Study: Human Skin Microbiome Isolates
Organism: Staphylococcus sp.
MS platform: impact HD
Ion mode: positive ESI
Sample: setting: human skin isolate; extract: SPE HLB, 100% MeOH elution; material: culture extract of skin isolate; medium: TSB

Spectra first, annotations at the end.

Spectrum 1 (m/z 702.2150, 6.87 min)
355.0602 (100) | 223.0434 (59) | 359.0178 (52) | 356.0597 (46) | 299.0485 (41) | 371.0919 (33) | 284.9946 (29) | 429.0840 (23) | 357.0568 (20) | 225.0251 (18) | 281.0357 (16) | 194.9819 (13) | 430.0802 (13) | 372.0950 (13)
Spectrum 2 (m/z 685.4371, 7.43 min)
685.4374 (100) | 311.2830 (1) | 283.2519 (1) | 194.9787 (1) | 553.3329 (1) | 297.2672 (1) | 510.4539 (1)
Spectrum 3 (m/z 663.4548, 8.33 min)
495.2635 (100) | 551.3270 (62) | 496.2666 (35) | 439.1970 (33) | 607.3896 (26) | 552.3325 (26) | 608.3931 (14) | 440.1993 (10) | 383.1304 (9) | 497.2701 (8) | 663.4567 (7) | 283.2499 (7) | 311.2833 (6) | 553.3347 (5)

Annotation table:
1 (702.2150): Formula C30H34F3N3O13 ([M+H]+), rings plus double bonds: 14. No structure assigned.
2 (685.4371): Best structure, with high confidence: Tris(2,4-di-tert-butylphenyl)phosphate, CC(C)(C)c1ccc(OP(=O)(Oc2ccc(C(C)(C)C)cc2C(C)(C)C)Oc2ccc(C(C)(C)C)cc2C(C)(C)C)c(C(C)(C)C)c1 (C42H63O4P, [M+Na]+). Another ion of the same compound would help confirm this. Confidence 0.93.
3 (663.4548): Neutral formula C42H63O4P ([M+H]+); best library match Tris(2,4-di-tert-butylphenyl)phosphate, SMILES C(C)(C)(C)c1ccc(OP(=O)(Oc2ccc(C(C)(C)C)cc2C(C)(C)C)Oc2ccc(C(C)(C)C)cc2C(C)(C)C)c(C(C)(C)C)c1.
